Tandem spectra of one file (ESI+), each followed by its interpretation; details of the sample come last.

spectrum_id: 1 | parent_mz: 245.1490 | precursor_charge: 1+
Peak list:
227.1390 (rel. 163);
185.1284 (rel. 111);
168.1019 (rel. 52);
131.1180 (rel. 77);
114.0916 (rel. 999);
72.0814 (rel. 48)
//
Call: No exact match. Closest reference: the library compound, CCCC(=O)NCCCCNC(C)=O ([M+H]+ 201.1598), shifted by +43.9898 (+CO2). (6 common, 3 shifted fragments) Likely C11H20N2O4, observed as [M+H]+. The link is tentative. RT = 4.6 min.
Peaks: m/z 72.0814 C4H10N+ | m/z 114.0916 C6H12NO+ | m/z 131.1180 C6H15N2O+ | m/z 168.1019 C9H14NO2+ | m/z 185.1284 C9H17N2O2+ | m/z 227.1390 C11H19N2O3+

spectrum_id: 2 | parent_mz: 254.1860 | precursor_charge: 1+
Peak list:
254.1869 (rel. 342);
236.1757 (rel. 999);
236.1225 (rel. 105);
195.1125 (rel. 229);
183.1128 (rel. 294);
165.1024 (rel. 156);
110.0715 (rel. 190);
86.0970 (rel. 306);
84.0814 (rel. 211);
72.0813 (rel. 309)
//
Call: Composition C13H24N3O2+; not identified further. RT = 4.3 min.
Peaks: m/z 72.0813 C4H10N+ | m/z 84.0814 C5H10N+ | m/z 86.0970 C5H12N+ | m/z 110.0715 C5H8N3+ | m/z 165.1024 C9H13N2O+ | m/z 183.1128 C9H15N2O2+ | m/z 195.1125 C10H15N2O2+ | m/z 236.1757 C13H22N3O+ | m/z 254.1869 C13H24N3O2+ (precursor)

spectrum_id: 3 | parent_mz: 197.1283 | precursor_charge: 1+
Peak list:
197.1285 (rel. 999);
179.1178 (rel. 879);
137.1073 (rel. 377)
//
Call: Ion C10H17N2O2+, likely [M+H]+ of C10H16N2O2; structure open. RT = 4.7 min.
Peaks: m/z 137.1073 C8H13N2+ | m/z 179.1178 C10H15N2O+ | m/z 197.1285 C10H17N2O2+ (precursor)

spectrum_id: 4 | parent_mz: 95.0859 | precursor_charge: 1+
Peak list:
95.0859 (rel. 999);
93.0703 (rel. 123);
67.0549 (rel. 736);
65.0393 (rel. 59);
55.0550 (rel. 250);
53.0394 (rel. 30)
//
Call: Composition C7H11+; not identified further. RT = 4.3 min.
Structure candidates for C7H12O [M+H-H2O]+, most likely first: 13% 2E,4Z-Heptadien-1-ol, CCC=CC=CCO | 87% not listed
Peaks: m/z 53.0394 C4H5+ | m/z 55.0550 C4H7+ | m/z 65.0393 C5H5+ | m/z 67.0549 C5H7+ | m/z 95.0859 C7H11+ (precursor)

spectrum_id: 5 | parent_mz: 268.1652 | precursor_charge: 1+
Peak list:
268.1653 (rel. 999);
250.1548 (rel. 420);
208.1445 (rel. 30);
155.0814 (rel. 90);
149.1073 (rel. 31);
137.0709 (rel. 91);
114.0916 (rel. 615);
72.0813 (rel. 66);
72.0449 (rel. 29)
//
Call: Composition C13H22N3O3+; not identified further. RT = 4.3 min.
Peaks: m/z 72.0449 C3H6NO+ | m/z 72.0813 C4H10N+ | m/z 114.0916 C6H12NO+ | m/z 137.0709 C7H9N2O+ | m/z 149.1073 C9H13N2+ | m/z 155.0814 C7H11N2O2+ | m/z 208.1445 C11H18N3O+ | m/z 250.1548 C13H20N3O2+ | m/z 268.1653 C13H22N3O3+ (precursor)

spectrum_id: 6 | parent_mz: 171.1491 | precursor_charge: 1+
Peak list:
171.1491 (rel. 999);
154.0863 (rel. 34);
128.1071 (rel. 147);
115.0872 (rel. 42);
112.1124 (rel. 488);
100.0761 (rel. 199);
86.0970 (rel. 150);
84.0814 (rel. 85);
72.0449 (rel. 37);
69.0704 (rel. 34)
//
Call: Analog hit: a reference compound | CCCNCCCCCNC(C)=O | [M+H]+ | delta -16.0313 | -CH4. 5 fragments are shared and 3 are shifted. That gives C9H18N2O ([M+H]+). The link is tentative. RT = 4.1 min.
Peaks: m/z 69.0704 C5H9+ | m/z 72.0449 C3H6NO+ | m/z 86.0970 C5H12N+ | m/z 112.1124 C7H14N+ | m/z 128.1071 C7H14NO+ | m/z 171.1491 C9H19N2O+ (precursor)

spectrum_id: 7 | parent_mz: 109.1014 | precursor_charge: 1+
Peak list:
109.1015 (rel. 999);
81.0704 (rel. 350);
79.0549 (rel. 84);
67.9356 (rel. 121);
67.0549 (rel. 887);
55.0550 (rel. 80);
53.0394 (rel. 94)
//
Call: Composition C8H13+; not identified further. RT = 4.6 min.
Peaks: m/z 53.0394 C4H5+ | m/z 55.0550 C4H7+ | m/z 67.0549 C5H7+ | m/z 79.0549 C6H7+ | m/z 81.0704 C6H9+ | m/z 109.1015 C8H13+ (precursor)

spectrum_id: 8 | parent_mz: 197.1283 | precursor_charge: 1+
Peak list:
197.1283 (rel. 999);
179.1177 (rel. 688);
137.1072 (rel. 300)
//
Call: Ion C10H17N2O2+, likely [M+H]+ of C10H16N2O2; structure open. RT = 4.5 min.
Peaks: m/z 137.1072 C8H13N2+ | m/z 179.1177 C10H15N2O+ | m/z 197.1283 C10H17N2O2+ (precursor)

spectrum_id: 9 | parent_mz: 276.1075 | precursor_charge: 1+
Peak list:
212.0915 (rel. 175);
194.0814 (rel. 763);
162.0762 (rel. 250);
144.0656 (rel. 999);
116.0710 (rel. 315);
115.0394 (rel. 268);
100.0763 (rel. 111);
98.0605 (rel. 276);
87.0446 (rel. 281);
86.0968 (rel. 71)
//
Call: Ion C11H18NO7+, likely [M+H]+ of C11H17NO7; structure open. Class: Carboxylic acids and derivatives. RT = 4.4 min.
Structure candidates for C11H17NO7 [M+H]+, most likely first: 20% O=C(O)CCCC(=O)NC(CCCC(=O)O)C(=O)O (in silico) | 4% 2-[4-carboxybutanoyl(methyl)amino]pentanedioic acid, CN(C(=O)CCCC(=O)O)C(CCC(=O)O)C(=O)O | 76% not listed
Peaks: m/z 86.0968 C5H12N+ | m/z 87.0446 C4H7O2+ | m/z 98.0605 C5H8NO+ | m/z 100.0763 C5H10NO+ | m/z 115.0394 C5H7O3+ | m/z 116.0710 C5H10NO2+ | m/z 144.0656 C6H10NO3+ | m/z 162.0762 C6H12NO4+ | m/z 194.0814 C10H12NO3+ | m/z 212.0915 C10H14NO4+

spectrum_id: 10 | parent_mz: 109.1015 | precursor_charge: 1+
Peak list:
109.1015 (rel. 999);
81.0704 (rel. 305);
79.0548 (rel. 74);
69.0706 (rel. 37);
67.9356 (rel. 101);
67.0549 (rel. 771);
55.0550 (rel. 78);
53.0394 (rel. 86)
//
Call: Composition C8H13+; not identified further. RT = 4.3 min.
Peaks: m/z 53.0394 C4H5+ | m/z 55.0550 C4H7+ | m/z 67.0549 C5H7+ | m/z 69.0706 C5H9+ | m/z 79.0548 C6H7+ | m/z 81.0704 C6H9+ | m/z 109.1015 C8H13+ (precursor)

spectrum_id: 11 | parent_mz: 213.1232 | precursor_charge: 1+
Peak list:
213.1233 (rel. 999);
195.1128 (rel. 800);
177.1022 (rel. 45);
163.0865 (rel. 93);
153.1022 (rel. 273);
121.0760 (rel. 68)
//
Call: Ion C10H17N2O3+, likely [M+H]+ of C10H16N2O3; structure open. RT = 4.2 min.
Peaks: m/z 121.0760 C7H9N2+ | m/z 153.1022 C8H13N2O+ | m/z 163.0865 C9H11N2O+ | m/z 177.1022 C10H13N2O+ | m/z 195.1128 C10H15N2O2+ | m/z 213.1233 C10H17N2O3+ (precursor)

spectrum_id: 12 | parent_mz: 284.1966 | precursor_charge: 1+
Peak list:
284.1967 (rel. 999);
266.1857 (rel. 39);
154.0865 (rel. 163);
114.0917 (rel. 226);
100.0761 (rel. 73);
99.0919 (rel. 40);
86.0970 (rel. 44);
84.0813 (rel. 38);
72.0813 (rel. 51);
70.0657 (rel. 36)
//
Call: Best ion formula, uncertain: C14H26N3O3+. RT = 4.3 min.
Peaks: m/z 70.0657 C4H8N+ | m/z 72.0813 C4H10N+ | m/z 84.0813 C5H10N+ | m/z 86.0970 C5H12N+ | m/z 99.0919 C5H11N2+ | m/z 100.0761 C5H10NO+ | m/z 114.0917 C6H12NO+ | m/z 154.0865 C8H12NO2+ | m/z 284.1967 C14H26N3O3+ (precursor)

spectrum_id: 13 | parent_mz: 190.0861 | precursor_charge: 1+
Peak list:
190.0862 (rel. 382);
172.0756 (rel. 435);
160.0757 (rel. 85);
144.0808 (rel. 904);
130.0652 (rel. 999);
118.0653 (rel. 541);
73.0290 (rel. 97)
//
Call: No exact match. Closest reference: Indolelactic acid, O=C(O)C(O)Cc1c[nH]c2ccccc12 ([M+H]+ 206.0812), shifted by -15.9949 (-O). (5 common, 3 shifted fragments) Ion C11H12NO2+, neutral C11H11NO2. Treat the relationship as a lead only. RT = 4.8 min.
Peaks: m/z 118.0653 C8H8N+ | m/z 130.0652 C9H8N+ | m/z 144.0808 C10H10N+ | m/z 160.0757 C10H10NO+ | m/z 172.0756 C11H10NO+ | m/z 190.0862 C11H12NO2+ (precursor)

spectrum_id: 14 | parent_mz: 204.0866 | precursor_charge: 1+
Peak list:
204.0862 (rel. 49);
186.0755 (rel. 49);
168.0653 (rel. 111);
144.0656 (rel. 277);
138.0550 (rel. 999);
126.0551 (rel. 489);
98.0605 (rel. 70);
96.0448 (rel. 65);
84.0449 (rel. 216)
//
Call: Composition C8H14NO5+; not identified further. RT = 4.9 min.
Peaks: m/z 84.0449 C4H6NO+ | m/z 96.0448 C5H6NO+ | m/z 98.0605 C5H8NO+ | m/z 126.0551 C6H8NO2+ | m/z 138.0550 C7H8NO2+ | m/z 144.0656 C6H10NO3+ | m/z 168.0653 C8H10NO3+ | m/z 204.0862 C8H14NO5+ (precursor)

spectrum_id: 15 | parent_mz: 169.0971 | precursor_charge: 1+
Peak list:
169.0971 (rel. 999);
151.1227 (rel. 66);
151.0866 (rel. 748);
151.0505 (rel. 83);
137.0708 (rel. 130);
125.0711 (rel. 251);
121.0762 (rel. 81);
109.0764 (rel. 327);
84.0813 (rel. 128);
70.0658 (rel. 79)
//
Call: Ion C8H13N2O2+, likely [M+H]+ of C8H12N2O2; structure open. RT = 4.2 min.
Peaks: m/z 70.0658 C4H8N+ | m/z 84.0813 C5H10N+ | m/z 109.0764 C6H9N2+ | m/z 121.0762 C7H9N2+ | m/z 125.0711 C6H9N2O+ | m/z 137.0708 C7H9N2O+ | m/z 151.0866 C8H11N2O+ | m/z 169.0971 C8H13N2O2+ (precursor)

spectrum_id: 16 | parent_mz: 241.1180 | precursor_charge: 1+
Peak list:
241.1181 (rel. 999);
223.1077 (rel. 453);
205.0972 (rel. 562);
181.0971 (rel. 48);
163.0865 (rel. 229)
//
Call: Ion C11H17N2O4+, likely [M+H]+ of C11H16N2O4; structure open. RT = 4.1 min.
Structure candidates for C11H16N2O4 [M+H]+, most likely first: 11% 3-[3,6-bis(2-hydroxyethyl)pyrazin-2-yl]propanoic acid, O=C(O)CCc1nc(CCO)cnc1CCO | 89% not listed
Peaks: m/z 163.0865 C9H11N2O+ | m/z 181.0971 C9H13N2O2+ | m/z 205.0972 C11H13N2O2+ | m/z 223.1077 C11H15N2O3+ | m/z 241.1181 C11H17N2O4+ (precursor)

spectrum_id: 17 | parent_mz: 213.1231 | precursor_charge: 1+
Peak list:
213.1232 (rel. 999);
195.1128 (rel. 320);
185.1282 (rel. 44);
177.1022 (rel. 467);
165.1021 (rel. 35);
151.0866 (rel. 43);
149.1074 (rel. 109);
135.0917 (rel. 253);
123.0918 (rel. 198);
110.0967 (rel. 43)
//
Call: Ion C10H17N2O3+, likely [M+H]+ of C10H16N2O3; structure open. Class: Diazines. RT = 4.5 min.
Structure candidates for C10H16N2O3 [M+H]+, most likely first: 8% Cc1cnc(C)c(CC(O)C(O)CO)n1 (in silico) | 7% 4-(5,6-dimethylpyrazin-2-yl)butane-1,2,3-triol, Cc1ncc(CC(O)C(O)CO)nc1C | 4% Cc1cnc(CC(O)C(O)CO)c(C)n1 (in silico) | 81% not listed
Peaks: m/z 110.0967 C7H12N+ | m/z 123.0918 C7H11N2+ | m/z 135.0917 C8H11N2+ | m/z 149.1074 C9H13N2+ | m/z 151.0866 C8H11N2O+ | m/z 165.1021 C9H13N2O+ | m/z 177.1022 C10H13N2O+ | m/z 185.1282 C9H17N2O2+ | m/z 195.1128 C10H15N2O2+ | m/z 213.1232 C10H17N2O3+ (precursor)

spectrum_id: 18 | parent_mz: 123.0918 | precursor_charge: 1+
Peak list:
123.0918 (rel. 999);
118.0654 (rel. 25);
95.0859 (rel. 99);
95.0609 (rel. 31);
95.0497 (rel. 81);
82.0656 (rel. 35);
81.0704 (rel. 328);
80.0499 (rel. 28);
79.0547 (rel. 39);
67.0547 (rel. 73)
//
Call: Composition C7H11N2+; not identified further. RT = 4.7 min.
Peaks: m/z 67.0547 C5H7+ | m/z 79.0547 C6H7+ | m/z 80.0499 C5H6N+ | m/z 81.0704 C6H9+ | m/z 82.0656 C5H8N+ | m/z 95.0609 C5H7N2+ | m/z 123.0918 C7H11N2+ (precursor)

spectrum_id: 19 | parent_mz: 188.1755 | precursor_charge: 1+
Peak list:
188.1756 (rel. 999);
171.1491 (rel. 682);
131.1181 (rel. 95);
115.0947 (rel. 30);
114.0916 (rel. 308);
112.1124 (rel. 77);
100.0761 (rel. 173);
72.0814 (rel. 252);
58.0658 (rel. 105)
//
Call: [M+H]+ of N8-Acetylspermidine (C9H21N3O); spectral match. OC(C)=NCCCCNCCCN The spectrum does not separate it from N1-Acetylspermidine (CC(=O)NCCCNCCCCN). RT = 4.5 min.
Peaks: m/z 58.0658 C3H8N+ | m/z 72.0814 C4H10N+ | m/z 100.0761 C5H10NO+ | m/z 112.1124 C7H14N+ | m/z 114.0916 C6H12NO+ | m/z 131.1181 C6H15N2O+ | m/z 171.1491 C9H19N2O+ | m/z 188.1756 C9H22N3O+ (precursor)

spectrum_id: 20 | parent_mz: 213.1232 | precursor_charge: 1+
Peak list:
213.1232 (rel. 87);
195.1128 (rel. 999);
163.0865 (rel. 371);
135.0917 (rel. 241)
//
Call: Ion C10H17N2O3+, likely [M+H]+ of C10H16N2O3; structure open. RT = 4.7 min.
Peaks: m/z 135.0917 C8H11N2+ | m/z 163.0865 C9H11N2O+ | m/z 195.1128 C10H15N2O2+ | m/z 213.1232 C10H17N2O3+ (precursor)

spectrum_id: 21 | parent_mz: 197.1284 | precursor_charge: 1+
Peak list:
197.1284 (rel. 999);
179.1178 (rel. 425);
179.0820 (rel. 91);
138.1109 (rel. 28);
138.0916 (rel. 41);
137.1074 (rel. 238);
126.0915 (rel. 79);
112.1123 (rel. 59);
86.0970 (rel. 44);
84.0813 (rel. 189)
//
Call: Composition C10H17N2O2+; not identified further. RT = 4.3 min.
Peaks: m/z 84.0813 C5H10N+ | m/z 86.0970 C5H12N+ | m/z 112.1123 C7H14N+ | m/z 126.0915 C7H12NO+ | m/z 137.1074 C8H13N2+ | m/z 138.0916 C8H12NO+ | m/z 179.1178 C10H15N2O+ | m/z 197.1284 C10H17N2O2+ (precursor)

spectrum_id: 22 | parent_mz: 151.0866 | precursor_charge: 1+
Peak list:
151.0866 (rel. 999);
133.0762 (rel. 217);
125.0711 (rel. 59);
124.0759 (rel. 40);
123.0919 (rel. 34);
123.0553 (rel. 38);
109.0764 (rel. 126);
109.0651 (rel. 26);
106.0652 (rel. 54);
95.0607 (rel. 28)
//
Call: Composition C8H11N2O+; not identified further. RT = 4.2 min.
Peaks: m/z 95.0607 C5H7N2+ | m/z 106.0652 C7H8N+ | m/z 109.0651 C7H9O+ | m/z 109.0764 C6H9N2+ | m/z 123.0553 C6H7N2O+ | m/z 123.0919 C7H11N2+ | m/z 124.0759 C7H10NO+ | m/z 125.0711 C6H9N2O+ | m/z 133.0762 C8H9N2+ | m/z 151.0866 C8H11N2O+ (precursor)

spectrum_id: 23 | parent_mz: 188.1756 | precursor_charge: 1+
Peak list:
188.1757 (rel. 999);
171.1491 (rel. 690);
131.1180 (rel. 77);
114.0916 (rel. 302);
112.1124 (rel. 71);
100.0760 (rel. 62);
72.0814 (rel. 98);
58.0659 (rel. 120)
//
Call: [M+H]+ of N8-Acetylspermidine (C9H21N3O); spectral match. CC(O)=NCCCCNCCCN. Belongs to Organic acids and derivatives / Carboximidic acids and derivatives. RT = 4.4 min.
Peaks: m/z 58.0659 C3H8N+ | m/z 72.0814 C4H10N+ | m/z 100.0760 C5H10NO+ | m/z 112.1124 C7H14N+ | m/z 114.0916 C6H12NO+ | m/z 131.1180 C6H15N2O+ | m/z 171.1491 C9H19N2O+ | m/z 188.1757 C9H22N3O+ (precursor)

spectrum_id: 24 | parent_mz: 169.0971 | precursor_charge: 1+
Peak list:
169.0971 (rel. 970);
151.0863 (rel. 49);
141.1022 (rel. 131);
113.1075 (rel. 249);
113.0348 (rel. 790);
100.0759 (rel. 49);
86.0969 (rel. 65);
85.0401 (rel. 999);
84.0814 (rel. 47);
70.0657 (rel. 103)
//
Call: Composition C8H13N2O2+; not identified further. RT = 4.9 min.
Peaks: m/z 70.0657 C4H8N+ | m/z 84.0814 C5H10N+ | m/z 85.0401 C3H5N2O+ | m/z 86.0969 C5H12N+ | m/z 100.0759 C5H10NO+ | m/z 113.0348 C4H5N2O2+ | m/z 113.1075 C6H13N2+ | m/z 141.1022 C7H13N2O+ | m/z 151.0863 C8H11N2O+ | m/z 169.0971 C8H13N2O2+ (precursor)

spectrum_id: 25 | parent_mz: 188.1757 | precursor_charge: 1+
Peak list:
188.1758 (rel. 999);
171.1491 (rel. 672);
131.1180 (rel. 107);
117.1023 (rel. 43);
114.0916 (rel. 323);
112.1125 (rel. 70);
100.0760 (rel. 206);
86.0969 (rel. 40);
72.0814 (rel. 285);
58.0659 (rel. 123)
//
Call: [M+H]+ of N8-Acetylspermidine (C9H21N3O); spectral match. CC(O)=NCCCCNCCCN Alternative with the same formula: N1-Acetylspermidine (CC(=O)NCCCNCCCCN). Belongs to Carboximidic acids and derivatives. RT = 4.2 min.
Peaks: m/z 58.0659 C3H8N+ | m/z 72.0814 C4H10N+ | m/z 100.0760 C5H10NO+ | m/z 112.1125 C7H14N+ | m/z 114.0916 C6H12NO+ | m/z 131.1180 C6H15N2O+ | m/z 171.1491 C9H19N2O+ | m/z 188.1758 C9H22N3O+ (precursor)

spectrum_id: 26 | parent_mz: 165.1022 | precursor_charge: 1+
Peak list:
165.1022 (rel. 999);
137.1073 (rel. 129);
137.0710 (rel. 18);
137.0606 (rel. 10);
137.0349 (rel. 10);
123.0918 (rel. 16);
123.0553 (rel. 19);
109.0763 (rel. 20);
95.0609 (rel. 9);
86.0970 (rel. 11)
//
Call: Composition C9H13N2O+; not identified further. RT = 4.2 min.
Peaks: m/z 95.0609 C5H7N2+ | m/z 109.0763 C6H9N2+ | m/z 123.0553 C6H7N2O+ | m/z 123.0918 C7H11N2+ | m/z 137.0710 C7H9N2O+ | m/z 137.1073 C8H13N2+ | m/z 165.1022 C9H13N2O+ (precursor)

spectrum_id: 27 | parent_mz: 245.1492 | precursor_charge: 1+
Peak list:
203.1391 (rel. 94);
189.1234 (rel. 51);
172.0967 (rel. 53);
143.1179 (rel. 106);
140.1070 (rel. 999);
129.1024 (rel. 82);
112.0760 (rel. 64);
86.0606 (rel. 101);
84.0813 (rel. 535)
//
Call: Ion C11H21N2O4+, likely [M+H]+ of C11H20N2O4; structure open. Class: Carboxylic acids and derivatives. RT = 4.8 min.
Structure candidates for C11H20N2O4 [M+H]+, most likely first: 22% 2-acetamido-6-(propanoylamino)hexanoic acid, CCC(=O)NCCCCC(NC(C)=O)C(=O)O (in silico) | 78% not listed
Peaks: m/z 84.0813 C5H10N+ | m/z 86.0606 C4H8NO+ | m/z 112.0760 C6H10NO+ | m/z 129.1024 C6H13N2O+ | m/z 140.1070 C8H14NO+ | m/z 143.1179 C7H15N2O+ | m/z 172.0967 C8H14NO3+ | m/z 189.1234 C8H17N2O3+ | m/z 203.1391 C9H19N2O3+

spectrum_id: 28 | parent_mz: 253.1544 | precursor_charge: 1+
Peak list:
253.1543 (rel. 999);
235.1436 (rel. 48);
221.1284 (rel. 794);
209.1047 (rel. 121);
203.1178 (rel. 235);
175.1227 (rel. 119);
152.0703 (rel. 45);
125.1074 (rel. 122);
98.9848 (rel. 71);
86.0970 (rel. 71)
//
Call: Composition C13H21N2O3+; not identified further. RT = 4.9 min.
Peaks: m/z 86.0970 C5H12N+ | m/z 125.1074 C7H13N2+ | m/z 152.0703 C8H10NO2+ | m/z 175.1227 C11H15N2+ | m/z 203.1178 C12H15N2O+ | m/z 209.1047 C11H15NO3+• | m/z 221.1284 C12H17N2O2+ | m/z 253.1543 C13H21N2O3+ (precursor)

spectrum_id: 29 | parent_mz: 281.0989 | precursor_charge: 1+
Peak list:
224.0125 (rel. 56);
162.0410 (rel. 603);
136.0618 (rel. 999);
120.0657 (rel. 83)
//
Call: Ion C10H13N6O4+, likely [M+H]+ of C10H12N6O4; structure open. RT = 4.7 min.
Structure candidates for C10H12N6O4 [M+H]+, most likely first: 44% 3-hydroxy-2-(7H-purin-6-ylcarbamoylamino)butanoic acid, CC(O)C(NC(=O)Nc1ncnc2nc[nH]c12)C(=O)O | 56% not listed
Peaks: m/z 120.0657 C4H10NO3+ | m/z 162.0410 C6H4N5O+

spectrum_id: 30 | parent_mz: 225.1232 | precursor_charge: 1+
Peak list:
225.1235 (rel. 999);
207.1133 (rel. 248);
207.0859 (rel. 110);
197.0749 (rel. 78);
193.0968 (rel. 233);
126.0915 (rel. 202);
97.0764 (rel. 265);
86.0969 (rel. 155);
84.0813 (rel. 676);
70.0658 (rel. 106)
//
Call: Composition C11H17N2O3+; not identified further. RT = 4.1 min.
Peaks: m/z 70.0658 C4H8N+ | m/z 84.0813 C5H10N+ | m/z 86.0969 C5H12N+ | m/z 97.0764 C5H9N2+ | m/z 126.0915 C7H12NO+ | m/z 193.0968 C10H13N2O2+ | m/z 207.1133 C11H15N2O2+ | m/z 225.1235 C11H17N2O3+ (precursor)

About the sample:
Organism: Caenorhabditis elegans
Acquired on: Q Exactive HF
Genotype: wild type (N2)
Method: MS2 acquisition: top5
Material: spent medium (exo-metabolome)
Data set: Modular metabolite assembly in C. elegans depends on carboxylesterases and formation of lysosome-related organelles
